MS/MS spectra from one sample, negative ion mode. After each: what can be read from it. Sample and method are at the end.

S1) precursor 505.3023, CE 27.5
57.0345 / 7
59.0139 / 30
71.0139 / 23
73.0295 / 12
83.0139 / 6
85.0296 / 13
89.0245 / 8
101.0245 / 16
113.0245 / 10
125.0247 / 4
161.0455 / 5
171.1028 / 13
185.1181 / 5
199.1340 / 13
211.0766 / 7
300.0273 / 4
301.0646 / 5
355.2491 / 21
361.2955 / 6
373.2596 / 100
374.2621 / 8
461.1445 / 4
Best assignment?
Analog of 1-Octen-3-yl primeveroside (C=CC(CCCCC)OC1OC(COC2OCC(O)C(O)C2O)C(O)C(O)C1O); mass difference +84.0939, +C6H12. Ion C25H45O10-, neutral C25H46O10. The formula is firmer than the structure. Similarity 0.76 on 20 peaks.
Peak formulas, by exact mass: 57.0345: C3H5O-; 59.0139: C2H3O2-; 71.0139: C3H3O2-; 73.0295: C3H5O2-; 83.0139: C4H3O2-; 85.0296: C4H5O2-; 89.0245: C3H5O3-; 101.0245: C4H5O3-; 113.0245: C5H5O3-; 125.0247: C6H5O3-; 161.0455: C6H9O5-; 171.1028: C9H15O3-; 185.1181: C10H17O3-; 373.2596: C20H37O6-

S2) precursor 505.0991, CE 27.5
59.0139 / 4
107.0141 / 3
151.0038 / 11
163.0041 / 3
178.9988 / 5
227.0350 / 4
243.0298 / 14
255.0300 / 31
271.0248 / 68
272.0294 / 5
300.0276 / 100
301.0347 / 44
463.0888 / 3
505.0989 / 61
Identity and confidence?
C23H22O13, seen as [M-H]-. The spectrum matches Quercetin-3-O-glucosyl-6''-acetate, CC(=O)OCC1OC(Oc2c(-c3ccc(O)c(O)c3)oc3cc(O)cc(O)c3c2=O)C(O)C(O)C1O (MSI level 2). Regioisomers cannot be ruled out by MS2.
Peak formulas, by exact mass: 227.0350: C13H7O4-; 243.0298: C13H7O5-; 300.0276: C15H8O7-•; 505.0989: C23H21O13- precursor

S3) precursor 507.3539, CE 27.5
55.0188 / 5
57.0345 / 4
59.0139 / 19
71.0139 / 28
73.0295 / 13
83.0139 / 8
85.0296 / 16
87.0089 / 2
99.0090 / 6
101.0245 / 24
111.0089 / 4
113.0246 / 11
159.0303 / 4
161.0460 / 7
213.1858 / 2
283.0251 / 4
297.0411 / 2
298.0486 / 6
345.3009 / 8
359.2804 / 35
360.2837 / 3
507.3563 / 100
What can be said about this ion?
C26H51O9-; most likely C26H52O9 as [M-H]-. No structure assigned.
Peak formulas, by exact mass: 55.0188: C3H3O-; 57.0345: C3H5O-; 59.0139: C2H3O2-; 71.0139: C3H3O2-; 73.0295: C3H5O2-; 83.0139: C4H3O2-; 85.0296: C4H5O2-; 87.0089: C3H3O3-; 99.0090: C4H3O3-; 101.0245: C4H5O3-; 111.0089: C5H3O3-; 113.0246: C5H5O3-; 159.0303: C6H7O5-; 161.0460: C6H9O5-; 213.1858: C13H25O2-; 345.3009: C20H41O4-; 359.2804: C20H39O5-; 507.3563: C26H51O9- precursor

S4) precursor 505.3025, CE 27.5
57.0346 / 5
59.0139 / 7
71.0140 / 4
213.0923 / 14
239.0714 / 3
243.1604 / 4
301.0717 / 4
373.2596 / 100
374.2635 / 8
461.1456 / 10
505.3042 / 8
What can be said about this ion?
C25H45O10-; most likely C25H46O10 as [M-H]-. No structure assigned.
Peak formulas, by exact mass: 57.0346: C3H5O-; 59.0139: C2H3O2-; 71.0140: C3H3O2-; 213.0923: C14H13O2-; 243.1604: C13H23O4-; 373.2596: C20H37O6-; 505.3042: C25H45O10- precursor

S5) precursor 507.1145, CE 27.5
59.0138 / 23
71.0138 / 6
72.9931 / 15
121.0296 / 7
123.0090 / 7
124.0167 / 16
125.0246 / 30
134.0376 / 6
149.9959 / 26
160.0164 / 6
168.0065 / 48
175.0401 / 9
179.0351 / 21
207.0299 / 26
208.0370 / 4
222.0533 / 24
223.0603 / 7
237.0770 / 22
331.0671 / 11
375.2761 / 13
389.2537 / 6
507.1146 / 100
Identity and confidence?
C23H23O13-; most likely C23H24O13 as [M-H]-. No structure assigned.
Peak formulas, by exact mass: 59.0138: C2H3O2-; 71.0138: C3H3O2-; 72.9931: C2HO3-; 121.0296: C7H5O2-; 124.0167: C6H4O3-•; 125.0246: C6H5O3-; 134.0376: C8H6O2-•; 168.0065: C7H4O5-•; 175.0401: C10H7O3-; 179.0351: C9H7O4-; 207.0299: C10H7O5-; 222.0533: C11H10O5-•; 237.0770: C12H13O5-; 331.0671: C13H15O10-; 507.1146: C23H23O13- precursor

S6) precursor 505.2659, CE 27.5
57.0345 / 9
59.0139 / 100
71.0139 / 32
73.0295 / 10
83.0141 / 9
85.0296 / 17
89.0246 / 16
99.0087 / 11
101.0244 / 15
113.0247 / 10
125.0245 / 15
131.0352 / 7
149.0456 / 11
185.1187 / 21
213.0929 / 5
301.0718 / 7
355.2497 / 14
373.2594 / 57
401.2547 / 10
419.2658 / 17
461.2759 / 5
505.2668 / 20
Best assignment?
Formula only (level 4): ion C24H41O11-; adduct uncertain.
Peak formulas, by exact mass: 57.0345: C3H5O-; 59.0139: C2H3O2-; 71.0139: C3H3O2-; 73.0295: C3H5O2-; 83.0141: C4H3O2-; 85.0296: C4H5O2-; 89.0246: C3H5O3-; 99.0087: C4H3O3-; 101.0244: C4H5O3-; 113.0247: C5H5O3-; 125.0245: C6H5O3-; 131.0352: C5H7O4-; 149.0456: C5H9O5-; 185.1187: C10H17O3-; 213.0929: C14H13O2-; 355.2497: C20H35O5-; 373.2594: C20H37O6-; 401.2547: C21H37O7-; 419.2658: C21H39O8- (C3H2O3 lost); 461.2759: C23H41O9- (CO2 lost); 505.2668: C24H41O11- precursor

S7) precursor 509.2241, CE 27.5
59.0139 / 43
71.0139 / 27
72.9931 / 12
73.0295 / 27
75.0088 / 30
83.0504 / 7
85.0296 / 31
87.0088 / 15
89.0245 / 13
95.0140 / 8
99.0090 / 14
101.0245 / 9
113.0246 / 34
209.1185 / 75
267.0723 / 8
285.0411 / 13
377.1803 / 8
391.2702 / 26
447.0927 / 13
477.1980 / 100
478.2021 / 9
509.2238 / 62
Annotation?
Composition C22H37O13-; not identified further.
Peak formulas, by exact mass: 59.0139: C2H3O2-; 71.0139: C3H3O2-; 72.9931: C2HO3-; 73.0295: C3H5O2-; 75.0088: C2H3O3-; 83.0504: C5H7O-; 85.0296: C4H5O2-; 87.0088: C3H3O3-; 89.0245: C3H5O3-; 95.0140: C5H3O2-; 99.0090: C4H3O3-; 101.0245: C4H5O3-; 113.0246: C5H5O3-; 209.1185: C12H17O3-; 267.0723: C9H15O9-; 477.1980: C21H33O12- (CH4O lost); 509.2238: C22H37O13- precursor

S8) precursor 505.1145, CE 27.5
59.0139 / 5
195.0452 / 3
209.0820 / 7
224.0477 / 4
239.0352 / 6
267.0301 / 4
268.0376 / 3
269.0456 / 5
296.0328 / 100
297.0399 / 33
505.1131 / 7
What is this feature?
C27H21O10-; most likely C27H22O10 as [M-H]-. No structure assigned.
Ranked candidates for C27H22O10 [M-H]-: COc1cc(C2Oc3ccc4c(=O)c(-c5ccc6c(c5)OCO6)coc4c3OC2CO)cc(OC)c1O (in silico): 0.18; something else: 0.82
Peak formulas, by exact mass: 59.0139: C2H3O2-; 209.0820: C11H13O4-; 269.0456: C15H9O5-; 297.0399: C16H9O6-; 505.1131: C27H21O10- precursor

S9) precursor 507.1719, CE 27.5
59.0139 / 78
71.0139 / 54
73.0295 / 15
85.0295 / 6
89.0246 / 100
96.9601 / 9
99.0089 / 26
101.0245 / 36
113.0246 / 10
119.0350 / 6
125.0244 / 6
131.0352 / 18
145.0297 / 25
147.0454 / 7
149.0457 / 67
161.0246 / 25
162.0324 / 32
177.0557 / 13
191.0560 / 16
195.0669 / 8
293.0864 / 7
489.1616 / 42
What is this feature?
Composition C21H31O14-; not identified further.
Peak formulas, by exact mass: 59.0139: C2H3O2-; 71.0139: C3H3O2-; 73.0295: C3H5O2-; 85.0295: C4H5O2-; 89.0246: C3H5O3-; 99.0089: C4H3O3-; 101.0245: C4H5O3-; 113.0246: C5H5O3-; 119.0350: C4H7O4-; 125.0244: C6H5O3-; 131.0352: C5H7O4-; 145.0297: C9H5O2-; 147.0454: C9H7O2-; 149.0457: C5H9O5-; 161.0246: C9H5O3-; 162.0324: C9H6O3-•; 177.0557: C10H9O3-; 191.0560: C7H11O6-; 195.0669: C10H11O4-; 489.1616: C21H29O13- (H2O lost)

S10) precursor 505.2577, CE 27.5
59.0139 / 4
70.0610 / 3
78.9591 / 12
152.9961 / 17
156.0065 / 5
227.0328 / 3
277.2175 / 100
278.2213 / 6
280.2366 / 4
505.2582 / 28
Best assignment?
LPG 18:3, C24H43O9P, [M-H]-; lysophosphatidylglycerol by its class-specific fragments.
Peak formulas, by exact mass: 59.0139: C2H3O2-; 78.9591: O3P-; 152.9961: C3H6O5P-; 277.2175: C18H29O2-; 505.2582: C24H42O9P- precursor

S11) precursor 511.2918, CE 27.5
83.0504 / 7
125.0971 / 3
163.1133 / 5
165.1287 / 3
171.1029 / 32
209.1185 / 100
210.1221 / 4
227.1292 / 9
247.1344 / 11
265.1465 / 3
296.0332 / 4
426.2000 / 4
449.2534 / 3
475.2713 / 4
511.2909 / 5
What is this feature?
C27H43O9-; most likely C27H44O9 as [M-H]-. No structure assigned.
Peak formulas, by exact mass: 83.0504: C5H7O-; 163.1133: C11H15O-; 171.1029: C9H15O3-; 209.1185: C12H17O3-; 227.1292: C12H19O4-; 247.1344: C15H19O3-; 475.2713: C27H39O7- (2 H2O lost); 511.2909: C27H43O9- precursor

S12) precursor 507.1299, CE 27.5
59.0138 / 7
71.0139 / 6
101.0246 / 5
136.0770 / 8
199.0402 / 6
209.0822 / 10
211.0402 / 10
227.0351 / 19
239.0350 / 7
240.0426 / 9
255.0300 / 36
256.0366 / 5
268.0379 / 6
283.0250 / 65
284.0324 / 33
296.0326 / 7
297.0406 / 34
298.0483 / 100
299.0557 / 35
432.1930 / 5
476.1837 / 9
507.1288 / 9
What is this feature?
C27H23O10-; most likely C27H24O10 as [M-H]-. No structure assigned.
Ranked candidates for C27H24O10 [M-H]-: COc1ccc(-c2coc3c4c(ccc3c2=O)OC(c2cc(OC)c(O)c(OC)c2)C(CO)O4)cc1O: 0.10; something else: 0.90
Peak formulas, by exact mass: 59.0138: C2H3O2-; 71.0139: C3H3O2-; 101.0246: C4H5O3-; 199.0402: C12H7O3-; 209.0822: C11H13O4-; 211.0402: C13H7O3-; 227.0351: C13H7O4-; 284.0324: C15H8O6-•; 297.0406: C16H9O6-; 298.0483: C16H10O6-•; 299.0557: C16H11O6-; 507.1288: C27H23O10- precursor

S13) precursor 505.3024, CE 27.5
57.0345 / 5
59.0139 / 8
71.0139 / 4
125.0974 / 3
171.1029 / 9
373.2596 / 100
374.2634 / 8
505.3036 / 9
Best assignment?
C25H45O10-; most likely C25H46O10 as [M-H]-. No structure assigned.
Peak formulas, by exact mass: 57.0345: C3H5O-; 59.0139: C2H3O2-; 171.1029: C9H15O3-; 373.2596: C20H37O6-; 505.3036: C25H45O10- precursor

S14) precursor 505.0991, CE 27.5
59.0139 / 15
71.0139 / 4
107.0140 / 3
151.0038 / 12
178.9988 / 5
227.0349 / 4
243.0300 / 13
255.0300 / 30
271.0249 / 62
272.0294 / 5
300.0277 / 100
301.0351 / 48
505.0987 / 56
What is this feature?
[M-H]- of Quercetin-3-O-glucosyl-6''-acetate (C23H22O13); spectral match. CC(=O)OCC1OC(Oc2c(-c3ccc(O)c(O)c3)oc3cc(O)cc(O)c3c2=O)C(O)C(O)C1O Stereochemistry is not determined.
Peak formulas, by exact mass: 227.0349: C13H7O4-; 243.0300: C13H7O5-; 300.0277: C15H8O7-•; 301.0351: C15H9O7-; 505.0987: C23H21O13- precursor

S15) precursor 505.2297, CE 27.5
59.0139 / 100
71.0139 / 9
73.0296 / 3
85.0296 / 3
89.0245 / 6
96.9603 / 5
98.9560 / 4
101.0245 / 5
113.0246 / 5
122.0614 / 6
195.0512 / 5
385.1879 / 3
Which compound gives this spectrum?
Composition C23H37O12-; not identified further.
Peak formulas, by exact mass: 59.0139: C2H3O2-; 71.0139: C3H3O2-; 89.0245: C3H5O3-; 101.0245: C4H5O3-; 113.0246: C5H5O3-; 195.0512: C6H11O7-

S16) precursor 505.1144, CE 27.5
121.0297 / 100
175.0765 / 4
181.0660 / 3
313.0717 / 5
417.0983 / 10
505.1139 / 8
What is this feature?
Ion formula probably C27H21O10-.
Peak formulas, by exact mass: 121.0297: C7H5O2-; 313.0717: C17H13O6-; 417.0983: C24H17O7- (C3H4O3 lost); 505.1139: C27H21O10- precursor

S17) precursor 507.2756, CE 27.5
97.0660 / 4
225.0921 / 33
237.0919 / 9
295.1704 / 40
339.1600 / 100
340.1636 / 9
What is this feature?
C31H39O6-; most likely C31H40O6 as [M-H]-. No structure assigned.
Peak formulas, by exact mass: 225.0921: C15H13O2-; 237.0919: C16H13O2-; 295.1704: C20H23O2-; 339.1600: C21H23O4-

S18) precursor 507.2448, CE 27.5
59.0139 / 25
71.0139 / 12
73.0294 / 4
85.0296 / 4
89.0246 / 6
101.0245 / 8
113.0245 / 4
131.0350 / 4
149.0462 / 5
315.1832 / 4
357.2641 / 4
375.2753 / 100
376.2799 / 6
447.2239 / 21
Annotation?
Composition C23H39O12-; not identified further.
Peak formulas, by exact mass: 59.0139: C2H3O2-; 71.0139: C3H3O2-; 73.0294: C3H5O2-; 85.0296: C4H5O2-; 89.0246: C3H5O3-; 101.0245: C4H5O3-; 149.0462: C5H9O5-; 357.2641: C20H37O5-; 375.2753: C20H39O6-; 447.2239: C21H35O10- (C2H4O2 lost)

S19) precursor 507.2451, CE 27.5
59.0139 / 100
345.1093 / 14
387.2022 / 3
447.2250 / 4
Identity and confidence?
Composition C23H39O12-; not identified further.
Peak formulas, by exact mass: 59.0139: C2H3O2-

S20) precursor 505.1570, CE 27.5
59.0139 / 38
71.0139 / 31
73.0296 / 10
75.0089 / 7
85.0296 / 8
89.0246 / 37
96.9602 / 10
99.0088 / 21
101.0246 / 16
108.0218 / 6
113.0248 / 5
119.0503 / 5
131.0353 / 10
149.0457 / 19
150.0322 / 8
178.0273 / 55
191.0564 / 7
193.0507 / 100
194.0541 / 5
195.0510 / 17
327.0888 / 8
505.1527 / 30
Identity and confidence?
Composition C21H29O14-; not identified further.
Peak formulas, by exact mass: 59.0139: C2H3O2-; 71.0139: C3H3O2-; 73.0296: C3H5O2-; 75.0089: C2H3O3-; 85.0296: C4H5O2-; 89.0246: C3H5O3-; 99.0088: C4H3O3-; 101.0246: C4H5O3-; 113.0248: C5H5O3-; 119.0503: C8H7O-; 131.0353: C5H7O4-; 149.0457: C5H9O5-; 178.0273: C9H6O4-•; 191.0564: C7H11O6-; 193.0507: C10H9O4-; 195.0510: C6H11O7-; 327.0888: C18H15O6-; 505.1527: C21H29O14- precursor

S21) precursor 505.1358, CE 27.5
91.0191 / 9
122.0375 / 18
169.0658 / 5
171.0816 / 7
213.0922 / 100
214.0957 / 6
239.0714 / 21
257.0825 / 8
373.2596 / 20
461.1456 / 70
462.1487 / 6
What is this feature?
Ion formula probably C24H25O12-.
Peak formulas, by exact mass: 122.0375: C7H6O2-•; 169.0658: C12H9O-; 171.0816: C12H11O-; 213.0922: C14H13O2-; 239.0714: C15H11O3-; 257.0825: C15H13O4-; 461.1456: C23H25O10- (CO2 lost)

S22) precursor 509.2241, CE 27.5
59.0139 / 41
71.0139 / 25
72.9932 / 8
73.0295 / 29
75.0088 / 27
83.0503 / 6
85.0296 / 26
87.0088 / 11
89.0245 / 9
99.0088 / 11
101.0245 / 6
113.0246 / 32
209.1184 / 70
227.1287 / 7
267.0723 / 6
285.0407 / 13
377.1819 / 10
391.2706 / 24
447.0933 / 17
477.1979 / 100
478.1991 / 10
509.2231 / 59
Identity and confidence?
C22H37O13-; most likely C22H38O13 as [M-H]-. No structure assigned.
Peak formulas, by exact mass: 59.0139: C2H3O2-; 71.0139: C3H3O2-; 72.9932: C2HO3-; 73.0295: C3H5O2-; 75.0088: C2H3O3-; 83.0503: C5H7O-; 85.0296: C4H5O2-; 87.0088: C3H3O3-; 89.0245: C3H5O3-; 99.0088: C4H3O3-; 101.0245: C4H5O3-; 113.0246: C5H5O3-; 209.1184: C12H17O3-; 227.1287: C12H19O4-; 267.0723: C9H15O9-; 377.1819: C17H29O9-; 477.1979: C21H33O12- (CH4O lost); 509.2231: C22H37O13- precursor

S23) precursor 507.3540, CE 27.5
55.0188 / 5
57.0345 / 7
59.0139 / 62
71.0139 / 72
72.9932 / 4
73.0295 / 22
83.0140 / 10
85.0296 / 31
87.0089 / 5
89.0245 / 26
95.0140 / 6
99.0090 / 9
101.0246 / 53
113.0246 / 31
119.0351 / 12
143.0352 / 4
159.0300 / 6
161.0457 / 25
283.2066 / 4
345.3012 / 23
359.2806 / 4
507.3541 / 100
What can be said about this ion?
Composition C26H51O9-; not identified further.
Peak formulas, by exact mass: 55.0188: C3H3O-; 57.0345: C3H5O-; 59.0139: C2H3O2-; 71.0139: C3H3O2-; 72.9932: C2HO3-; 73.0295: C3H5O2-; 83.0140: C4H3O2-; 85.0296: C4H5O2-; 87.0089: C3H3O3-; 89.0245: C3H5O3-; 95.0140: C5H3O2-; 99.0090: C4H3O3-; 101.0246: C4H5O3-; 113.0246: C5H5O3-; 119.0351: C4H7O4-; 143.0352: C6H7O4-; 159.0300: C6H7O5-; 161.0457: C6H9O5-; 345.3012: C20H41O4-; 359.2806: C20H39O5-; 507.3541: C26H51O9- precursor

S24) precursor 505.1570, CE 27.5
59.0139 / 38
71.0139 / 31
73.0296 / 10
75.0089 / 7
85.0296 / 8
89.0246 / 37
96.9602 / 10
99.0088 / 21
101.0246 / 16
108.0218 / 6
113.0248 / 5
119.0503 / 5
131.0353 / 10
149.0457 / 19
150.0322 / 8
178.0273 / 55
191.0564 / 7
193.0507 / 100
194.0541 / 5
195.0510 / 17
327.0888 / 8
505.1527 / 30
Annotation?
Composition C21H29O14-; not identified further.
Peak formulas, by exact mass: 59.0139: C2H3O2-; 71.0139: C3H3O2-; 73.0296: C3H5O2-; 75.0089: C2H3O3-; 85.0296: C4H5O2-; 89.0246: C3H5O3-; 99.0088: C4H3O3-; 101.0246: C4H5O3-; 113.0248: C5H5O3-; 119.0503: C8H7O-; 131.0353: C5H7O4-; 149.0457: C5H9O5-; 178.0273: C9H6O4-•; 191.0564: C7H11O6-; 193.0507: C10H9O4-; 195.0510: C6H11O7-; 327.0888: C18H15O6-; 505.1527: C21H29O14- precursor

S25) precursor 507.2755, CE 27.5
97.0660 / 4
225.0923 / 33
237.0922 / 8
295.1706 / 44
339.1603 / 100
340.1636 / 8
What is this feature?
C31H39O6-; most likely C31H40O6 as [M-H]-. No structure assigned.
Peak formulas, by exact mass: 97.0660: C6H9O-; 225.0923: C15H13O2-; 237.0922: C16H13O2-; 295.1706: C20H23O2-; 339.1603: C21H23O4-

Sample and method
Source given for the study: Amorpha fruticosa
Mass spectrometer: Q Exactive
Title: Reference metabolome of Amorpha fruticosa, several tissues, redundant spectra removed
